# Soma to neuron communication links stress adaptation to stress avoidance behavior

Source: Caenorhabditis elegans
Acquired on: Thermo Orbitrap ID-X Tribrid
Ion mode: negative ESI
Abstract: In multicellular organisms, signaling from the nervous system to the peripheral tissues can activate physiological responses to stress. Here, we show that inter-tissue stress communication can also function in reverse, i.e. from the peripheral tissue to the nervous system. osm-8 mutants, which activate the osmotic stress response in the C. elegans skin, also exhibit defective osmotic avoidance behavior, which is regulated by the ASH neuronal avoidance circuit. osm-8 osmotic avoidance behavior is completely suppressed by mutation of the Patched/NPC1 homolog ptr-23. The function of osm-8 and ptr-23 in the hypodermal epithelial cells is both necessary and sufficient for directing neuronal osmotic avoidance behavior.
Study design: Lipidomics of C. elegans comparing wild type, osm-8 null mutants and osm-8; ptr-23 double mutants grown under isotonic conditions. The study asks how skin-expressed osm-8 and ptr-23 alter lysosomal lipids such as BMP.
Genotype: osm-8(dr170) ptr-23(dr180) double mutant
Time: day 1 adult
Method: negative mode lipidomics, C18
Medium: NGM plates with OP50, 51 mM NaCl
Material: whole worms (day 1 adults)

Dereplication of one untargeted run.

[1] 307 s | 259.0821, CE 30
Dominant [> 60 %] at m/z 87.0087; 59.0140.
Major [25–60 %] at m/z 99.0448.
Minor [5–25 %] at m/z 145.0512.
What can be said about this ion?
The ion is C11H15O7-. Estimated probability 0.98.
Assigned peaks: 59.0140 C2H3O2- | 87.0087 C3H3O3- | 99.0448 C5H7O2- | 145.0512 C6H9O4-

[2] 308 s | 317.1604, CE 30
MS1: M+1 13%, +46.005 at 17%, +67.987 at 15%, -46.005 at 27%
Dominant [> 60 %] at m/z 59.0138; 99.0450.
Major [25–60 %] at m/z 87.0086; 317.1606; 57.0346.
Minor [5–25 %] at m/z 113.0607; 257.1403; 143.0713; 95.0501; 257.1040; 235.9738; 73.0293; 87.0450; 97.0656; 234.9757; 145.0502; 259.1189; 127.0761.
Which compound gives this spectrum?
Best ion formula, uncertain: C15H25O7-. Estimated probability 0.69.
Assigned peaks: 57.0346 C3H5O- | 59.0138 C2H3O2- | 73.0293 C3H5O2- | 87.0086 C3H3O3- | 87.0450 C4H7O2- | 95.0501 C6H7O- | 97.0656 C6H9O- | 99.0450 C5H7O2- | 113.0607 C6H9O2- | 127.0761 C7H11O2- | 143.0713 C7H11O3- | 145.0502 C6H9O4- | 257.1403 C13H21O5- loss of C2H4O2 | 259.1189 C12H19O6- loss of C3H6O | 317.1606 C15H25O7- precursor

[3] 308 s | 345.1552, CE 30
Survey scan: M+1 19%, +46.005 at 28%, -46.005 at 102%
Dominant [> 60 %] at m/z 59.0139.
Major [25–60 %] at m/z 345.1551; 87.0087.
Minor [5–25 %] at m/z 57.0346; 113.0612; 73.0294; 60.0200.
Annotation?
The ion is C16H25O8-. Estimated probability 0.97.
Assigned peaks: 57.0346 C3H5O- | 59.0139 C2H3O2- | 73.0294 C3H5O2- | 87.0087 C3H3O3- | 113.0612 C6H9O2- | 345.1551 C16H25O8- precursor

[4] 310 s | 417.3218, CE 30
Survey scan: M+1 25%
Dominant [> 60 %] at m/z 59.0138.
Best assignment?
The ion is C23H45O6-. Estimated probability 0.92.
Assigned peaks: 59.0138 C2H3O2-

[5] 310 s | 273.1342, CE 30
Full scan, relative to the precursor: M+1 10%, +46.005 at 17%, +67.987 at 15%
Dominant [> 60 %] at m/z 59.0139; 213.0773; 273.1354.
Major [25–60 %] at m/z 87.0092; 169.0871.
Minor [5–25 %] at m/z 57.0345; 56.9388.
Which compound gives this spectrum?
The ion is C13H21O6-. Estimated probability 1.00.
Assigned peaks: 57.0345 C3H5O- | 59.0139 C2H3O2- | 87.0092 C3H3O3- | 169.0871 C9H13O3- | 213.0773 C10H13O5- loss of C3H8O | 273.1354 C13H21O6- precursor

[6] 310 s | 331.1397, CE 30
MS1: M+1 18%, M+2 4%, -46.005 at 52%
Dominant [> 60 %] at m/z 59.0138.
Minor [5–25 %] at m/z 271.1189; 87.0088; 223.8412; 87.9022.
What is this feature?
The ion is C15H23O8-. Estimated probability 0.99.
Assigned peaks: 59.0138 C2H3O2- | 87.0088 C3H3O3- | 271.1189 C13H19O6- loss of C2H4O2

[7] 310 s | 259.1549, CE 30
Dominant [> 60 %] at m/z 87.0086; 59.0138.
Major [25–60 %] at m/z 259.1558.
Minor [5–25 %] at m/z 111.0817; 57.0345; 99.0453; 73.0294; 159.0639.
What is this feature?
The ion is C13H23O5-. Estimated probability 1.00.
Assigned peaks: 57.0345 C3H5O- | 59.0138 C2H3O2- | 73.0294 C3H5O2- | 87.0086 C3H3O3- | 99.0453 C5H7O2- | 111.0817 C7H11O- | 259.1558 C13H23O5- precursor

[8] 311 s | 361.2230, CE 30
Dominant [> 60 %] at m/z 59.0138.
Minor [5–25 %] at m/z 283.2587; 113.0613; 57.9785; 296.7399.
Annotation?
The ion is C18H33O7-. Estimated probability 0.91.
Assigned peaks: 59.0138 C2H3O2- | 113.0613 C6H9O2-

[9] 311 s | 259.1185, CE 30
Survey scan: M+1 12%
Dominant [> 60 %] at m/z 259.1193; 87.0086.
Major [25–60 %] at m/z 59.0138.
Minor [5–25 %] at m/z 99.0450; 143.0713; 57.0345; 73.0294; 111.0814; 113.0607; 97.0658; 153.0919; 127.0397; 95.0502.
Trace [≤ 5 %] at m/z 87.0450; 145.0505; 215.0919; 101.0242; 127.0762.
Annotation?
The ion is C12H19O6-. Estimated probability 0.99.
Assigned peaks: 57.0345 C3H5O- | 59.0138 C2H3O2- | 73.0294 C3H5O2- | 87.0086 C3H3O3- | 87.0450 C4H7O2- | 95.0502 C6H7O- | 97.0658 C6H9O- | 99.0450 C5H7O2- | 101.0242 C4H5O3- | 111.0814 C7H11O- | 113.0607 C6H9O2- | 127.0397 C6H7O3- | 127.0762 C7H11O2- | 143.0713 C7H11O3- | 145.0505 C6H9O4- | 153.0919 C9H13O2- | 215.0919 C10H15O5- loss of C2H4O | 259.1193 C12H19O6- precursor

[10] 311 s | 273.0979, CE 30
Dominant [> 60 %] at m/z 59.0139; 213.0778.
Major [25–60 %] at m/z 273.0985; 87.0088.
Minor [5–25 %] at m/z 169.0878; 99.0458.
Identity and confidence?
The ion is C12H17O7-. Estimated probability 0.99.
Assigned peaks: 59.0139 C2H3O2- | 87.0088 C3H3O3- | 99.0458 C5H7O2- | 169.0878 C9H13O3- | 273.0985 C12H17O7- precursor

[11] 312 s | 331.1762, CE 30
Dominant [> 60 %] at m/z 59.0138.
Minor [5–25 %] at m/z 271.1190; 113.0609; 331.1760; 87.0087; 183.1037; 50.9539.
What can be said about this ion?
The ion is C16H27O7-. Estimated probability 0.98.
Assigned peaks: 59.0138 C2H3O2- | 87.0087 C3H3O3- | 113.0609 C6H9O2- | 271.1190 C13H19O6- loss of C3H8O | 331.1760 C16H27O7- precursor

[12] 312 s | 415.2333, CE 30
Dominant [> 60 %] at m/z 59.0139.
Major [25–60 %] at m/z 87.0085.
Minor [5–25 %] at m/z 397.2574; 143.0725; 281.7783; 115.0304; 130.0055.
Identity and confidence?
The ion is C21H35O8-. Estimated probability 0.98.
Assigned peaks: 59.0139 C2H3O2- | 87.0085 C3H3O3-

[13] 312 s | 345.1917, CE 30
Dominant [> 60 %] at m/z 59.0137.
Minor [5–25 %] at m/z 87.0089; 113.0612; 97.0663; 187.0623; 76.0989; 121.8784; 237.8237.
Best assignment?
The ion is C17H29O7-. Estimated probability 0.97.
Assigned peaks: 59.0137 C2H3O2- | 87.0089 C3H3O3- | 97.0663 C6H9O- | 113.0612 C6H9O2-

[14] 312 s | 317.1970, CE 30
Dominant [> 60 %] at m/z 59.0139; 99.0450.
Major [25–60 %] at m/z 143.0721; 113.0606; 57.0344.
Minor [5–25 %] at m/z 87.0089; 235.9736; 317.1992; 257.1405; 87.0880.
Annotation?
The ion is C16H29O6-. Estimated probability 0.98.
Assigned peaks: 57.0344 C3H5O- | 59.0139 C2H3O2- | 87.0089 C3H3O3- | 99.0450 C5H7O2- | 113.0606 C6H9O2- | 143.0721 C7H11O3- | 317.1992 C16H29O6- precursor

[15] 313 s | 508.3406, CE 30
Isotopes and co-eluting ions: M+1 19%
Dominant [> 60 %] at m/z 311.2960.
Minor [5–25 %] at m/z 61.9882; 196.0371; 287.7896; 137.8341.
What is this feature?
Fragments are those of a lysophosphatidylethanolamine. Mass fits LPE 20:0, C25H52NO7P, as [M-H]-.
Assigned peaks: 196.0371 C5H11NO5P- | 311.2960 C20H39O2-

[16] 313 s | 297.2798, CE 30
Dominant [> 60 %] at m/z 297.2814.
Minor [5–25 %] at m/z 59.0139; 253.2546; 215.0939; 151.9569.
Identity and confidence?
The ion is C19H37O2-. Estimated probability 0.93.
Assigned peaks: 59.0139 C2H3O2- | 253.2546 C17H33O- loss of C2H4O | 297.2814 C19H37O2- precursor

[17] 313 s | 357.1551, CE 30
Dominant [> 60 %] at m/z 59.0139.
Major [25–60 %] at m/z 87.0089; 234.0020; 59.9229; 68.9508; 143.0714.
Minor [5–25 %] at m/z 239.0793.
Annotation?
The ion is C17H25O8-. Estimated probability 0.96.
Assigned peaks: 59.0139 C2H3O2- | 87.0089 C3H3O3- | 143.0714 C7H11O3-

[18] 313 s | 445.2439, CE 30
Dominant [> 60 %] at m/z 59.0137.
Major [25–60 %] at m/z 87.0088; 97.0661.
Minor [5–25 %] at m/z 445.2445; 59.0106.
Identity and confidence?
The ion is C22H37O9-. This ion alone may not settle the call. Estimated probability 0.96.
Assigned peaks: 59.0137 C2H3O2- | 87.0088 C3H3O3- | 97.0661 C6H9O- | 445.2445 C22H37O9- precursor

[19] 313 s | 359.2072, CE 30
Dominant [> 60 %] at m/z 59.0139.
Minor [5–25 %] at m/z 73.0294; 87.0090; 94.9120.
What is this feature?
The ion is C18H31O7-. Estimated probability 0.94.
Assigned peaks: 59.0139 C2H3O2- | 73.0294 C3H5O2- | 87.0090 C3H3O3-

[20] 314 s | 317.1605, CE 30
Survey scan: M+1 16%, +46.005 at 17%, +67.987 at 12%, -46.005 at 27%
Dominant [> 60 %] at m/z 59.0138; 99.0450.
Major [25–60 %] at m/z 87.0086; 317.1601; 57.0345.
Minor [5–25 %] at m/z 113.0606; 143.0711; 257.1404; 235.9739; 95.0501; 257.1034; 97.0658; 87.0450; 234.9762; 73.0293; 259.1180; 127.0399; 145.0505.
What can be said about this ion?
Best ion formula, uncertain: C15H25O7-. Estimated probability 0.69.
Assigned peaks: 57.0345 C3H5O- | 59.0138 C2H3O2- | 73.0293 C3H5O2- | 87.0086 C3H3O3- | 87.0450 C4H7O2- | 95.0501 C6H7O- | 97.0658 C6H9O- | 99.0450 C5H7O2- | 113.0606 C6H9O2- | 127.0399 C6H7O3- | 143.0711 C7H11O3- | 145.0505 C6H9O4- | 257.1034 C12H17O6- loss of C3H8O | 259.1180 C12H19O6- loss of C3H6O | 317.1601 C15H25O7- precursor

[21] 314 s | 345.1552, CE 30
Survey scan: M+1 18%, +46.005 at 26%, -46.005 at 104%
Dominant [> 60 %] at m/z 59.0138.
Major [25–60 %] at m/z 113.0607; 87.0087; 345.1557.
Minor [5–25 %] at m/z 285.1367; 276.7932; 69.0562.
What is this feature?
The ion is C16H25O8-. Estimated probability 0.97.
Assigned peaks: 59.0138 C2H3O2- | 87.0087 C3H3O3- | 113.0607 C6H9O2- | 345.1557 C16H25O8- precursor

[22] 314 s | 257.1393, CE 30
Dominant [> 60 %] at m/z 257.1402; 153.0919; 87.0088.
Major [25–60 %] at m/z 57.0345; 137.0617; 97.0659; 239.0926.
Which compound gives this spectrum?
The ion is C13H21O5-. Estimated probability 0.97.
Assigned peaks: 57.0345 C3H5O- | 87.0088 C3H3O3- | 97.0659 C6H9O- | 137.0617 C8H9O2- | 153.0919 C9H13O2- | 257.1402 C13H21O5- precursor

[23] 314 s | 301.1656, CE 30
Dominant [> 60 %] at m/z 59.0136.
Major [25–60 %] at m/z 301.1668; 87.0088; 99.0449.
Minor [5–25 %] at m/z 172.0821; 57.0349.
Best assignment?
The ion is C15H25O6-. Estimated probability 0.97.
Assigned peaks: 57.0349 C3H5O- | 59.0136 C2H3O2- | 87.0088 C3H3O3- | 99.0449 C5H7O2- | 301.1668 C15H25O6- precursor

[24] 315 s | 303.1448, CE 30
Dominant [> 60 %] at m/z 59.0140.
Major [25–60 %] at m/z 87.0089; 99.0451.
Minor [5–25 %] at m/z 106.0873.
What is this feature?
The ion is C14H23O7-. Estimated probability 0.98.
Assigned peaks: 59.0140 C2H3O2- | 87.0089 C3H3O3- | 99.0451 C5H7O2-

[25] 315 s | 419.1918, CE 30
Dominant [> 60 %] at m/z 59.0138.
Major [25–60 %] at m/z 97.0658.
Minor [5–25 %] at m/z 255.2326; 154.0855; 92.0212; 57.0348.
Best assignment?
The ion is C19H31O10-. Estimated probability 0.97.
Assigned peaks: 57.0348 C3H5O- | 59.0138 C2H3O2- | 97.0658 C6H9O-

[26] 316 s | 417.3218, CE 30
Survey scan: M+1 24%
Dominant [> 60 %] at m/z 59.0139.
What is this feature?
The ion is C23H45O6-. Estimated probability 0.91.
Assigned peaks: 59.0139 C2H3O2-

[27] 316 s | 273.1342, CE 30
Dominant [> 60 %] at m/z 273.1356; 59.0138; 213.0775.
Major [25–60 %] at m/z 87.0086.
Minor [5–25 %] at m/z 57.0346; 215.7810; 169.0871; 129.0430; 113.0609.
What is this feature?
The ion is C13H21O6-. Estimated probability 1.00.
Assigned peaks: 57.0346 C3H5O- | 59.0138 C2H3O2- | 87.0086 C3H3O3- | 113.0609 C6H9O2- | 169.0871 C9H13O3- | 213.0775 C10H13O5- loss of C3H8O | 273.1356 C13H21O6- precursor

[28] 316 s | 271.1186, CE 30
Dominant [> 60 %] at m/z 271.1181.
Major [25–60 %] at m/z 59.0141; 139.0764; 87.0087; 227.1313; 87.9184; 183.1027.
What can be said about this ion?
The ion is C13H19O6-. Estimated probability 0.99.
Assigned peaks: 59.0141 C2H3O2- | 87.0087 C3H3O3- | 139.0764 C8H11O2- | 183.1027 C10H15O3- loss of C3H4O3 | 271.1181 C13H19O6- precursor

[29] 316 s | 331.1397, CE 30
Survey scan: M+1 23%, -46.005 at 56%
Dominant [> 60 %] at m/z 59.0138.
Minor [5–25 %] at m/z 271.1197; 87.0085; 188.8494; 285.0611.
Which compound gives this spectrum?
The ion is C15H23O8-. Estimated probability 0.99.
Assigned peaks: 59.0138 C2H3O2- | 87.0085 C3H3O3-
